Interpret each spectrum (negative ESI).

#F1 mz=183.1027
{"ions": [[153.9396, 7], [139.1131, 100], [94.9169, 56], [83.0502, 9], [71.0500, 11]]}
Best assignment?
Likely formula C10H16O3 ([M-H]-, ion C10H15O3-). (p = 0.94).
Annotated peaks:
  71.0500: C4H7O-
  83.0502: C5H7O-
  139.1131: C9H15O- (CO2 lost)

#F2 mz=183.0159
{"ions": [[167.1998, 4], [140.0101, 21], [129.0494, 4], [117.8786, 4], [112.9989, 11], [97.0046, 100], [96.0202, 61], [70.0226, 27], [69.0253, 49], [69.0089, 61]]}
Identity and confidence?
Likely formula C5H4N4O4 ([M-H]-, ion C5H3N4O4-). (p = 0.96).
Chance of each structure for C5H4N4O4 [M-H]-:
  5-Hydroxyisourate, O=C1N=C(O)C2(O)NC(O)=NC2=N1 0.30
  1,3,6,8-Tetraazaspiro[4.4]nonane-2,4,7,9-tetrone, O=C1NC(=O)C2(N1)NC(=O)NC2=O 0.16
  1-hydroxy-7,9-dihydro-3H-purine-2,6,8-trione, O=c1[nH]c2[nH]c(=O)n(O)c(=O)c2[nH]1 0.09
  O=C1NC(=O)C23NC(=O)NC2(N1)O3 0.07
  8,8-dihydroxy-3H-purine-2,6-dione, O=c1[nH]c(=O)c2c([nH]1)=NC(O)(O)N=2 0.06
  not listed 0.32
Annotated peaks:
  69.0089: C2HN2O-
  96.0202: C3H2N3O- (C2HNO3 lost)
  97.0046: C3HN2O2- (C2H2N2O2 lost)
  112.9989: C3HN2O3- (C2H2N2O lost)
  140.0101: C4H2N3O3- (HNCO lost)

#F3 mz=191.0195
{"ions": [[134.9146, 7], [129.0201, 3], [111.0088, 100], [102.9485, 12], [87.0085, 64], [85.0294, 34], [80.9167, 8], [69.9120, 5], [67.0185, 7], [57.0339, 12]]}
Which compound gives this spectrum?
Citric acid, C6H8O7, [M-H]-, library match (level 2). SMILES O=C(O)CC(O)(CC(=O)O)C(=O)O. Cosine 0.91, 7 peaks.
Annotated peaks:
  57.0339: C3H5O-
  67.0185: C4H3O-
  85.0294: C4H5O2-
  87.0085: C3H3O3-
  111.0088: C5H3O3- (CH4O4 lost)
  129.0201: C5H5O4- (CH2O3 lost)

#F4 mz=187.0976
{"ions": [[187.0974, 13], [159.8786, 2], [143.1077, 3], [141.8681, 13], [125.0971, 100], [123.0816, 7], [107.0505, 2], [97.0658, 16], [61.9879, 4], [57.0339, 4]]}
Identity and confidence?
Likely formula C9H16O4 ([M-H]-, ion C9H15O4-). (p = 0.89).
Chance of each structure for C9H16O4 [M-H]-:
  Azelaic acid, O=C(O)CCCCCCCC(=O)O 0.30
  not listed 0.70
Annotated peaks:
  57.0339: C3H5O-
  97.0658: C6H9O- (C3H6O3 lost)
  123.0816: C8H11O- (CH2O2 + H2O lost)
  125.0971: C8H13O- (CH2O3 lost)
  187.0974: precursor

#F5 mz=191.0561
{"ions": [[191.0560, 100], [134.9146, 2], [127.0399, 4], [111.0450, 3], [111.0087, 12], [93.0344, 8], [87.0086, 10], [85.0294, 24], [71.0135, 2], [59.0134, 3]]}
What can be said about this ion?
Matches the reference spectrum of Quinic acid. Formula C7H12O6, ion [M-H]-, structure OC1CC(O)(C(=O)O)CC(O)C1O.
Annotated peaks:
  59.0134: C2H3O2- acetate or sugar cross-ring ion
  71.0135: C3H3O2-
  85.0294: C4H5O2-
  87.0086: C3H3O3-
  93.0344: C6H5O- (CH6O5 lost)
  111.0450: C6H7O2- (CH4O4 lost)
  127.0399: C6H7O3- (CH2O2 + H2O lost)
  191.0560: precursor

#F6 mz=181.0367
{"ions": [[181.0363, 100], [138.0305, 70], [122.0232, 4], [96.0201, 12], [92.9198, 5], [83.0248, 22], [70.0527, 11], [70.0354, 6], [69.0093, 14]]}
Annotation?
Likely formula C6H6N4O3 ([M-H]-, ion C6H5N4O3-). (p = 0.93).
Chance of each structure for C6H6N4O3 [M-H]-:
  1-methyluric acid, Cn1c(=O)[nH]c2[nH]c(=O)[nH]c2c1=O 0.20
  9-Methyluric acid, Cn1c(=O)[nH]c2c(=O)[nH]c(=O)[nH]c21 0.04
  not listed 0.76
Annotated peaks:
  69.0093: C2HN2O-
  83.0248: C3H3N2O- (C3H2N2O2 lost)
  96.0201: C3H2N3O- (C3H3NO2 lost)
  138.0305: C5H4N3O2- (HNCO lost)
  181.0363: precursor

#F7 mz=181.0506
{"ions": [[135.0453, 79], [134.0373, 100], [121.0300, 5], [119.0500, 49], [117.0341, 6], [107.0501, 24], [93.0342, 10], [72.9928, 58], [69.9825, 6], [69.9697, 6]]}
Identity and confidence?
C9H10O4, seen as [M-H]-. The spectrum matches Hydroxyphenyllactic acid, O=C(O)C(O)Cc1ccc(O)cc1 (MSI level 2). Isomers are not excluded. Belongs to Phenylpropanoids and polyketides / Phenylpropanoic acids. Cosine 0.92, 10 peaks.
Annotated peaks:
  72.9928: C2HO3-
  93.0342: C6H5O- (C3H4O3 lost)
  107.0501: C7H7O- (C2H2O3 lost)
  117.0341: C8H5O- (CH2O2 + H2O lost)
  119.0500: C8H7O- (CH2O3 lost)
  134.0373: C8H6O2-•
  135.0453: C8H7O2- (CH2O2 lost)

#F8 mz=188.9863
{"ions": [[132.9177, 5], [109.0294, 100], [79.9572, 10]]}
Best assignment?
Likely formula C6H6O5S ([M-H]-, ion C6H5O5S-). (p = 0.99).
Chance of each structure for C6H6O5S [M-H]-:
  Pyrocatechol sulfate, O=S(=O)(O)Oc1ccccc1O 0.33
  Quinol sulfate, O=S(=O)(O)Oc1ccc(O)cc1 0.05
  not listed 0.62
Annotated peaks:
  109.0294: C6H5O2- (SO3 lost)

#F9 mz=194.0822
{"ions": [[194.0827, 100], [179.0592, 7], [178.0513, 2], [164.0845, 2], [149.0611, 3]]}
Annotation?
Likely formula C10H13NO3 ([M-H]-, ion C10H12NO3-). (p = 1.00).
Chance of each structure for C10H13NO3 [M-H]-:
  2-tert-butyl-4-nitrophenol, CC(C)(C)c1cc([N+](=O)[O-])ccc1O 0.15
  not listed 0.85
Annotated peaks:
  149.0611: C9H9O2- (CH3NO lost)
  178.0513: C9H8NO3- (CH4 lost)
  179.0592: C9H9NO3-•
  194.0827: precursor

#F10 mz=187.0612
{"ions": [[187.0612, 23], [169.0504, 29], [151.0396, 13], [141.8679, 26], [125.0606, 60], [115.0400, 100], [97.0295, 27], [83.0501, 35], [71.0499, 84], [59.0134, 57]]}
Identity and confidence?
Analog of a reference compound (CCOC(=O)CCC(=O)C(=O)OCC); mass difference -14.0157, -CH2. Formula C8H12O5, [M-H]-. Treat the relationship as a lead only.
Annotated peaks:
  59.0134: C2H3O2-
  71.0499: C4H7O-
  83.0501: C5H7O-
  97.0295: C5H5O2- (C3H6O3 lost)
  115.0400: C5H7O3- (C3H4O2 lost)
  125.0606: C7H9O2- (CH2O3 lost)
  151.0396: C8H7O3- (2 H2O lost)
  169.0504: C8H9O4- (H2O lost)
  187.0612: precursor

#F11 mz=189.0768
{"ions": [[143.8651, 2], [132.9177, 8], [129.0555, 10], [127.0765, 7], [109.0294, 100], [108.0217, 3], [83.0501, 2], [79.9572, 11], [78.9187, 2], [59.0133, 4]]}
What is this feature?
The ion is C8H13O5-. (p = 0.99).
Annotated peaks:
  109.0294: C6H5O2- (C2H8O3 lost)
  127.0765: C7H11O2- (CH2O3 lost)
  129.0555: C6H9O3- (C2H4O2 lost)

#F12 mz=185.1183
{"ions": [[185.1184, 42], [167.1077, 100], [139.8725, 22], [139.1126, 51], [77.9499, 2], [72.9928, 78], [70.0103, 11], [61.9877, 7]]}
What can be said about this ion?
The ion is C10H17O3-. (p = 1.00).
Annotated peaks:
  72.9928: C2HO3-
  139.1126: C9H15O- (CH2O2 lost)
  167.1077: C10H15O2- (H2O lost)
  185.1184: precursor
